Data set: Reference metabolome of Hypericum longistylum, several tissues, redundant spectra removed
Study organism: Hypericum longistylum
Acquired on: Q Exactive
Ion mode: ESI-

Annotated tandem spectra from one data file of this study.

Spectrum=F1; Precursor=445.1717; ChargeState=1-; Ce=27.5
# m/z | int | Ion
57.0345 | 47 | C3H5O-
59.0138 | 419 | C2H3O2-
71.0139 | 106 | C3H3O2-
72.9931 | 337 | C2HO3-
75.0088 | 488 | C2H3O3-
83.0503 | 97 | C5H7O-
89.0245 | 88 | C3H5O3-
101.0246 | 59 | C4H5O3-
107.0504 | 56 | C7H7O-
133.0659 | 41 | C9H9O-
161.0976 | 91 | C11H13O-
175.1132 | 40 | C12H15O-
189.0927 | 42 | C12H13O2-
207.1030 | 38 | 
221.1183 | 56 | C13H17O3-
239.1289 | 588 | C13H19O4-
240.1329 | 52 | 
265.1079 | 279 | C14H17O5-
283.1187 | 1000 | C14H19O6-
284.1226 | 119 | 
325.1291 | 38 | 
445.1715 | 410 | precursor
//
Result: Ion C20H29O11-, likely [M-H]- of C20H30O11; structure open.

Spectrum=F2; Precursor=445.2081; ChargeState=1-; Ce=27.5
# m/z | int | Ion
59.0138 | 1000 | C2H3O2-
71.0139 | 193 | C3H3O2-
72.9933 | 21 | 
75.0088 | 19 | 
83.0502 | 29 | 
85.0297 | 25 | 
87.0088 | 17 | 
89.0246 | 282 | C3H5O3-
96.9603 | 15 | 
101.0247 | 86 | C4H5O3-
111.0455 | 16 | 
113.0246 | 77 | C5H5O3-
119.0352 | 94 | C4H7O4-
131.0352 | 15 | 
143.0355 | 34 | 
161.0458 | 41 | C6H9O5-
179.0563 | 219 | C6H11O6-
191.0564 | 21 | 
239.1299 | 24 | 
245.0454 | 52 | 
263.0932 | 14 | 
283.1195 | 38 | 
//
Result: Ion C21H33O10-, likely [M-H]- of C21H34O10; structure open.
Ranked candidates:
- 5% CC(C=CC1(O)C(C)(C)CC(OC2OC(CO)C(O)C(O)C2O)CC1(C)O)=CC(=O)O as [M-H]-
- 4% CC(=O)C=CC=C1C(C)(C)CC(OC2OC(CO)C(O)C(O)C2O)CC1(C)O as [M+HCOO]-
- 3% CC(=CCC(COC1OC(CO)C(O)C(O)C1O)C(C)C(=O)O)CC1CC(C)C(=O)O1 as [M-H]-
- 88% none of these

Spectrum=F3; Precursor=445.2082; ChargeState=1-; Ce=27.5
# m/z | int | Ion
59.0138 | 1000 | C2H3O2-
71.0139 | 286 | C3H3O2-
72.9931 | 43 | C2HO3-
75.0088 | 41 | C2H3O3-
83.0504 | 51 | C5H7O-
85.0297 | 45 | C4H5O2-
89.0246 | 404 | C3H5O3-
95.0141 | 20 | 
101.0246 | 140 | C4H5O3-
113.0247 | 136 | C5H5O3-
119.0353 | 145 | C4H7O4-
131.0358 | 21 | 
143.0353 | 42 | C6H7O4-
153.0923 | 62 | C9H13O2-
161.0460 | 86 | C6H9O5-
179.0563 | 238 | C6H11O6-
205.1236 | 39 | 
223.1339 | 33 | 
239.1289 | 68 | C13H19O4-
265.1074 | 30 | 
283.1187 | 74 | C14H19O6-
385.1879 | 55 | C19H29O8-
//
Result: Ion C21H33O10-, likely [M-H]- of C21H34O10; structure open.
Ranked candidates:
- 5% CC(C=CC1(O)C(C)(C)CC(OC2OC(CO)C(O)C(O)C2O)CC1(C)O)=CC(=O)O as [M-H]-
- 4% CC(=O)C=CC=C1C(C)(C)CC(OC2OC(CO)C(O)C(O)C2O)CC1(C)O as [M+HCOO]-
- 3% CC(=CCC(COC1OC(CO)C(O)C(O)C1O)C(C)C(=O)O)CC1CC(C)C(=O)O1 as [M-H]-
- 88% none of these

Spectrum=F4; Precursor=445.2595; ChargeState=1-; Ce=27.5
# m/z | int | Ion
71.0502 | 30 | 
85.0660 | 12 | 
111.0455 | 36 | 
139.1131 | 17 | 
151.0403 | 36 | 
179.0720 | 16 | 
193.0869 | 11 | 
195.0664 | 108 | C10H11O4-
203.0711 | 21 | 
207.0666 | 20 | 
221.0820 | 949 | C12H13O4-
221.1525 | 13 | 
222.0862 | 86 | 
247.1336 | 31 | 
263.0923 | 37 | 
265.1446 | 115 | C15H21O4-
289.2178 | 12 | 
333.1333 | 17 | 
333.2070 | 40 | C20H29O4-
361.1647 | 15 | 
427.2495 | 14 | 
445.2593 | 1000 | precursor
//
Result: Ion formula C26H37O6-; adduct and structure open.

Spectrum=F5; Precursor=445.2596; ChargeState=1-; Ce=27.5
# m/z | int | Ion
57.0345 | 52 | C3H5O-
69.8832 | 20 | 
71.0502 | 13 | C4H7O-
85.0660 | 48 | C5H9O-
87.0452 | 62 | C4H7O2-
111.0454 | 66 | C6H7O2-
111.0817 | 51 | C7H11O-
137.0973 | 58 | C9H13O-
139.0767 | 15 | C8H11O2-
163.1128 | 29 | C11H15O-
195.0664 | 80 | C10H11O4-
195.1389 | 17 | C12H19O2-
221.0821 | 15 | C12H13O4-
243.1755 | 14 | C17H23O-
247.1349 | 18 | C15H19O3-
261.1855 | 34 | C17H25O2-
265.1443 | 70 | C15H21O4-
279.1600 | 15 | C16H23O4-
333.2067 | 24 | C20H29O4-
343.2290 | 28 | C22H31O3-
401.2680 | 28 | 
445.2594 | 1000 | precursor
//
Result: Ion formula C26H37O6-; adduct and structure open.

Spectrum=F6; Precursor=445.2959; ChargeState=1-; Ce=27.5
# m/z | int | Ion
123.0455 | 14 | 
125.0609 | 30 | 
125.0975 | 11 | 
151.0403 | 69 | C8H7O3-
166.0269 | 34 | 
179.0353 | 18 | 
180.0430 | 23 | 
207.1032 | 10 | 
217.0871 | 29 | 
221.0818 | 44 | C12H13O4-
222.0898 | 71 | 
223.0954 | 12 | 
235.0977 | 847 | C13H15O4-
236.1022 | 135 | 
237.1042 | 27 | 
249.1130 | 20 | 
319.1913 | 16 | 
333.1696 | 10 | 
376.2265 | 33 | 
401.3064 | 9 | 
445.2954 | 1000 | precursor
//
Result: Ion C27H41O5-, likely [M-H]- of C27H42O5; structure open.

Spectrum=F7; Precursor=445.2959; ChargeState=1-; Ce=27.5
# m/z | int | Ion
123.0455 | 14 | 
125.0609 | 30 | 
125.0975 | 11 | 
151.0403 | 69 | C8H7O3-
166.0269 | 34 | 
179.0353 | 18 | 
180.0430 | 23 | 
207.1032 | 10 | 
217.0871 | 29 | 
221.0818 | 44 | C12H13O4-
222.0898 | 71 | 
223.0954 | 12 | 
235.0977 | 847 | C13H15O4-
236.1022 | 135 | 
237.1042 | 27 | 
249.1130 | 20 | 
319.1913 | 16 | 
333.1696 | 10 | 
376.2265 | 33 | 
401.3064 | 9 | 
445.2954 | 1000 | precursor
//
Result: Ion C27H41O5-, likely [M-H]- of C27H42O5; structure open.

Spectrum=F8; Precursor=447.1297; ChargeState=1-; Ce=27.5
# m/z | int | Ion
59.0138 | 22 | 
61.9883 | 21 | 
91.0190 | 140 | 
108.0219 | 177 | C6H4O2-•
109.0300 | 43 | C6H5O2-
121.0296 | 11 | 
123.0090 | 54 | 
135.0090 | 143 | 
137.0248 | 34 | 
151.0038 | 19 | 
152.0117 | 176 | C7H4O4-•
197.0612 | 13 | 
213.0553 | 12 | 
221.0824 | 16 | 
243.0662 | 1000 | C14H11O4-
244.0696 | 80 | 
255.0298 | 25 | 
271.0249 | 44 | 
300.0278 | 69 | 
301.0349 | 61 | C15H9O7-
322.1424 | 30 | 
447.1361 | 22 | 
//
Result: Ion C22H23O10-, likely [M-H]- of C22H24O10; structure open.

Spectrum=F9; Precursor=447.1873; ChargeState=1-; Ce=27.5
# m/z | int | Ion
59.0138 | 278 | C2H3O2-
71.0139 | 52 | C3H3O2-
72.9931 | 223 | C2HO3-
75.0088 | 450 | C2H3O3-
87.0455 | 37 | 
88.9882 | 212 | C2HO4-
89.0246 | 52 | C3H5O3-
165.1280 | 48 | C11H17O-
209.1186 | 64 | C12H17O3-
223.1328 | 45 | 
227.0351 | 399 | C13H7O4-
228.0386 | 32 | 
241.1447 | 45 | C13H21O4-
255.0298 | 515 | 
256.0355 | 81 | 
267.1236 | 374 | C14H19O5-
284.0327 | 356 | 
285.0402 | 140 | 
285.1343 | 1000 | C14H21O6-
286.1381 | 81 | 
327.1452 | 36 | 
447.1874 | 286 | precursor
//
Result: Ion C20H31O11-, likely [M-H]- of C20H32O11; structure open.

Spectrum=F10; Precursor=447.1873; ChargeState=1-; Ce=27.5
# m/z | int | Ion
59.0138 | 278 | C2H3O2-
71.0139 | 52 | C3H3O2-
72.9931 | 223 | C2HO3-
75.0088 | 450 | C2H3O3-
87.0455 | 37 | 
88.9882 | 212 | C2HO4-
89.0246 | 52 | C3H5O3-
165.1280 | 48 | C11H17O-
209.1186 | 64 | C12H17O3-
223.1328 | 45 | 
227.0351 | 399 | C13H7O4-
228.0386 | 32 | 
241.1447 | 45 | C13H21O4-
255.0298 | 515 | 
256.0355 | 81 | 
267.1236 | 374 | C14H19O5-
284.0327 | 356 | 
285.0402 | 140 | 
285.1343 | 1000 | C14H21O6-
286.1381 | 81 | 
327.1452 | 36 | 
447.1874 | 286 | precursor
//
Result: Ion C20H31O11-, likely [M-H]- of C20H32O11; structure open.

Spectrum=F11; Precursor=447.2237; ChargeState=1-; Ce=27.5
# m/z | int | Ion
59.0138 | 1000 | C2H3O2-
60.0171 | 14 | 
61.9883 | 24 | 
69.8843 | 15 | 
71.0139 | 40 | C3H3O2-
73.0295 | 12 | 
85.0296 | 16 | 
89.0245 | 23 | 
101.0245 | 28 | 
113.0246 | 17 | 
119.0354 | 10 | 
123.0819 | 13 | 
161.0458 | 37 | 
163.1129 | 19 | 
179.0560 | 13 | 
189.1287 | 19 | 
207.1393 | 38 | 
225.1503 | 14 | 
387.2028 | 35 | 
447.2239 | 12 | precursor
//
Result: Ion formula C21H35O10-; adduct and structure open.

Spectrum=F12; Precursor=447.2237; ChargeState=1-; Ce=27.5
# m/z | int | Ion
59.0138 | 1000 | C2H3O2-
60.0172 | 18 | 
61.9883 | 123 | 
71.0139 | 63 | C3H3O2-
72.9932 | 10 | 
73.0296 | 10 | 
85.0297 | 15 | 
89.0245 | 83 | C3H5O3-
101.0245 | 48 | C4H5O3-
113.0246 | 30 | 
119.0352 | 39 | 
143.0348 | 11 | 
161.0461 | 39 | 
179.0563 | 32 | 
189.1290 | 16 | 
225.1122 | 19 | 
369.1936 | 17 | 
387.2045 | 41 | C19H31O8-
447.2254 | 15 | precursor
//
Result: Ion formula C21H35O10-; adduct and structure open.

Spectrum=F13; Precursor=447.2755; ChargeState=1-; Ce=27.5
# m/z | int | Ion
57.0343 | 11 | 
71.0502 | 12 | 
111.0452 | 24 | 
123.0452 | 10 | 
151.0402 | 65 | C8H7O3-
177.0194 | 10 | 
193.0870 | 19 | 
203.0714 | 38 | 
208.0741 | 17 | 
209.0826 | 14 | 
209.1178 | 11 | 
221.0819 | 1000 | C12H13O4-
222.0871 | 115 | 
235.0971 | 20 | 
253.1086 | 15 | 
293.1396 | 73 | C16H21O5-
319.1551 | 65 | C18H23O5-
321.1723 | 13 | 
363.2174 | 10 | 
378.2052 | 70 | 
379.2088 | 10 | 
447.2752 | 681 | precursor
//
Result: Ion C26H39O6-, likely [M-H]- of C26H40O6; structure open.
Ranked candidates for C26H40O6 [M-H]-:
- 16% CC(C)=CCC1(C)C(=O)C(C(=O)C(C)C)=C(O)C(CC2C(C(C)(C)O)CCC2(C)O)=C1O (in silico)
- 84% none of these

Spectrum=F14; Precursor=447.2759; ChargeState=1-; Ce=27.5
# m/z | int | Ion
111.0454 | 36 | 
151.0402 | 61 | C8H7O3-
177.0190 | 13 | 
180.0427 | 10 | 
193.0873 | 15 | 
203.0717 | 32 | 
207.0663 | 43 | C11H11O4-
208.0741 | 38 | 
209.0824 | 28 | 
221.0819 | 910 | C12H13O4-
222.0867 | 100 | 
235.0979 | 43 | C13H15O4-
301.1452 | 10 | 
319.1546 | 81 | C18H23O5-
320.1596 | 13 | 
321.1714 | 19 | 
377.1954 | 12 | 
378.2032 | 70 | 
447.2742 | 1000 | precursor
//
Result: Ion C26H39O6-, likely [M-H]- of C26H40O6; structure open.
Ranked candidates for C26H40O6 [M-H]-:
- 16% CC(C)=CCC1(C)C(=O)C(C(=O)C(C)C)=C(O)C(CC2C(C(C)(C)O)CCC2(C)O)=C1O (in silico)
- 84% none of these

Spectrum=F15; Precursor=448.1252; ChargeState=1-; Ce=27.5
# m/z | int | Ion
61.9883 | 1000 | 
85.0296 | 23 | 
87.0088 | 10 | 
93.0347 | 40 | C6H5O-
111.0453 | 12 | 
133.0298 | 28 | 
134.0376 | 50 | 
135.0455 | 14 | 
137.0247 | 10 | 
162.0327 | 19 | 
173.0459 | 33 | 
177.0195 | 21 | 
178.0272 | 10 | 
191.0563 | 244 | C7H11O6-
229.0868 | 11 | 
231.1027 | 38 | 
257.0818 | 41 | C15H13O4-
275.0924 | 125 | C15H15O5-
301.0317 | 17 | 
302.0385 | 13 | 
407.0774 | 15 | 
//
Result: Formula only (level 4): ion C21H22NO10-; adduct uncertain.

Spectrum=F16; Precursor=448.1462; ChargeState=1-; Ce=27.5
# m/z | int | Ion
61.9883 | 1000 | 
93.0347 | 28 | 
173.0460 | 23 | 
223.0978 | 62 | C12H15O4-
385.1519 | 12 | 
//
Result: Level 4: C18H26NO12-.

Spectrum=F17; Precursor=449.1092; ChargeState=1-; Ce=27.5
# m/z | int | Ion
57.0345 | 35 | C3H5O-
65.0033 | 282 | C4HO-
83.0139 | 131 | C4H3O2-
107.0140 | 318 | 
123.0454 | 127 | C7H7O2-
124.0168 | 61 | 
125.0247 | 272 | C6H5O3-
133.0296 | 50 | C8H5O2-
150.0325 | 235 | C8H6O3-•
151.0039 | 1000 | 
151.0402 | 193 | C8H7O3-
152.0119 | 207 | C7H4O4-•
175.0403 | 57 | C10H7O3-
177.0194 | 45 | C9H5O4-
178.9987 | 137 | 
191.0562 | 83 | 
199.0399 | 48 | C12H7O3-
275.0923 | 35 | 
285.0404 | 441 | C15H9O6-
297.0981 | 51 | C14H17O7-
303.0511 | 221 | C15H11O7-
449.1079 | 131 | precursor
//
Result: Neutral formula C21H22O11 ([M-H]-); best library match Astilbin, SMILES C1(C)OC(OC2C(=O)c3c(O)cc(O)cc3OC2c2ccc(O)c(O)c2)C(O)C(O)C1O. A positional isomer or stereoisomer could give the same spectrum.

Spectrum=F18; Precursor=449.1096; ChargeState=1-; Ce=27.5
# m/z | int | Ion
59.0138 | 242 | C2H3O2-
61.9883 | 101 | 
65.0032 | 140 | C4HO-
75.0088 | 89 | C2H3O3-
85.0296 | 111 | C4H5O2-
93.0347 | 92 | C6H5O-
107.0140 | 193 | 
123.0455 | 78 | C7H7O2-
125.0246 | 194 | C6H5O3-
150.0324 | 140 | C8H6O3-•
151.0039 | 781 | 
151.0402 | 137 | C8H7O3-
152.0119 | 124 | C7H4O4-•
178.9988 | 151 | 
191.0562 | 1000 | C7H11O6-
257.0814 | 106 | C15H13O4-
275.0923 | 120 | C15H15O5-
285.0403 | 406 | C15H9O6-
286.0408 | 91 | 
286.1377 | 89 | 
287.1396 | 90 | 
303.0512 | 171 | C15H11O7-
//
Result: Ion formula C21H21O11-; adduct and structure open.

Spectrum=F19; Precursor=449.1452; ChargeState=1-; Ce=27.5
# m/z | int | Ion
59.0138 | 22 | 
85.0296 | 90 | C4H5O2-
87.0087 | 16 | 
93.0347 | 38 | 
111.0452 | 16 | 
127.0404 | 22 | 
151.0042 | 11 | 
172.0531 | 17 | 
173.0455 | 18 | 
187.0765 | 100 | C12H11O2-
191.0562 | 1000 | C7H11O6-
192.0597 | 43 | 
199.0401 | 11 | 
213.0922 | 12 | 
215.0712 | 23 | 
227.0349 | 19 | 
228.0424 | 16 | 
231.1027 | 19 | 
257.0817 | 130 | C15H13O4-
258.0853 | 11 | 
275.0923 | 35 | 
449.1497 | 57 | precursor
//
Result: Ion C22H25O10-, likely [M-H]- of C22H26O10; structure open.

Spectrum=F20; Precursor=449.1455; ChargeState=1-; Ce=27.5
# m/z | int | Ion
59.0138 | 16 | 
85.0296 | 80 | C4H5O2-
87.0089 | 17 | 
93.0347 | 36 | 
111.0452 | 13 | 
127.0403 | 19 | 
172.0532 | 13 | 
173.0455 | 18 | 
187.0767 | 112 | C12H11O2-
188.0800 | 10 | 
191.0563 | 1000 | C7H11O6-
192.0600 | 44 | 
199.0404 | 13 | 
213.0918 | 14 | 
215.0712 | 21 | 
227.0349 | 20 | 
228.0429 | 15 | 
231.1018 | 15 | 
257.0818 | 125 | C15H13O4-
258.0852 | 16 | 
275.0925 | 29 | 
449.1472 | 52 | precursor
//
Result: Ion C22H25O10-, likely [M-H]- of C22H26O10; structure open.

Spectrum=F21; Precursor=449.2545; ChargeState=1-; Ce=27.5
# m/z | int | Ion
57.0345 | 70 | C3H5O-
83.0504 | 24 | 
85.0660 | 84 | C5H9O-
87.0453 | 51 | C4H7O2-
97.0660 | 87 | C6H9O-
111.0454 | 345 | C6H7O2-
113.0610 | 29 | 
123.0820 | 16 | 
149.0972 | 24 | 
153.0923 | 103 | C9H13O2-
165.0921 | 19 | 
195.1030 | 38 | 
207.1025 | 27 | 
233.1173 | 24 | 
293.1762 | 26 | 
305.1742 | 21 | 
380.1837 | 17 | 
399.2194 | 16 | 
417.2284 | 1000 | C24H33O6-
418.2319 | 167 | 
431.2449 | 21 | 
449.2544 | 681 | precursor
//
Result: Ion C25H37O7-, likely [M-H]- of C25H38O7; structure open.

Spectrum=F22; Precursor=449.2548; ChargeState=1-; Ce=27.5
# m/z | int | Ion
57.0351 | 73 | C3H5O-
59.0145 | 33 | 
61.9889 | 30 | 
83.0505 | 26 | 
85.0669 | 202 | C5H9O-
87.0462 | 58 | C4H7O2-
97.0661 | 69 | C6H9O-
111.0453 | 167 | C6H7O2-
135.0823 | 27 | 
153.0922 | 81 | C9H13O2-
165.0923 | 36 | 
195.1027 | 58 | C11H15O3-
205.1238 | 26 | 
207.1026 | 66 | C12H15O3-
293.1756 | 126 | C17H25O4-
347.1861 | 212 | C20H27O5-
348.1911 | 27 | 
379.2128 | 57 | C21H31O6-
417.2283 | 962 | C24H33O6-
418.2318 | 154 | 
431.2464 | 29 | 
449.2542 | 1000 | precursor
//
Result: Ion C25H37O7-, likely [M-H]- of C25H38O7; structure open.

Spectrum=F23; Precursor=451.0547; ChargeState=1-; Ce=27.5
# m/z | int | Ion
79.9576 | 17 | 
96.9602 | 1000 | HO4S-
135.0455 | 79 | C8H7O2-
179.0351 | 75 | C9H7O4-
191.0563 | 155 | C7H11O6-
260.9712 | 10 | 
353.0880 | 111 | C16H17O9-
354.0912 | 10 | 
//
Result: Tentative composition C16H19O13S-.
Ranked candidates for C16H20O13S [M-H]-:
- 11% O=C(CC(OS(=O)(=O)O)c1ccc(O)c(O)c1)OC1CC(O)(C(=O)O)CC(O)C1O (in silico)
- 89% none of these

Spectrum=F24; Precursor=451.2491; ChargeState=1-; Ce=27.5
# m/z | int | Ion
59.0138 | 23 | 
61.9883 | 24 | 
101.0398 | 44 | C8H5-
119.0505 | 66 | C8H7O-
121.0297 | 110 | C7H5O2-
141.0921 | 22 | 
145.0297 | 1000 | C9H5O2-
146.0330 | 58 | 
201.0925 | 20 | 
229.1598 | 14 | 
243.1387 | 14 | 
247.1704 | 72 | C16H23O2-
259.1342 | 13 | 
305.2122 | 245 | C19H29O3-
306.2155 | 31 | 
364.1666 | 23 | 
389.2496 | 13 | 
407.2599 | 64 | C27H35O3-
408.2641 | 13 | 
433.2387 | 160 | C28H33O4-
434.2413 | 24 | 
451.2494 | 71 | precursor
//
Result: Ion formula C28H35O5-; adduct and structure open.

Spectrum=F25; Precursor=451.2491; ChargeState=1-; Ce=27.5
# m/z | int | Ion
59.0138 | 23 | 
61.9883 | 24 | 
101.0398 | 44 | C8H5-
119.0505 | 66 | C8H7O-
121.0297 | 110 | C7H5O2-
141.0921 | 22 | 
145.0297 | 1000 | C9H5O2-
146.0330 | 58 | 
201.0925 | 20 | 
229.1598 | 14 | 
243.1387 | 14 | 
247.1704 | 72 | C16H23O2-
259.1342 | 13 | 
305.2122 | 245 | C19H29O3-
306.2155 | 31 | 
364.1666 | 23 | 
389.2496 | 13 | 
407.2599 | 64 | C27H35O3-
408.2641 | 13 | 
433.2387 | 160 | C28H33O4-
434.2413 | 24 | 
451.2494 | 71 | precursor
//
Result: Ion formula C28H35O5-; adduct and structure open.
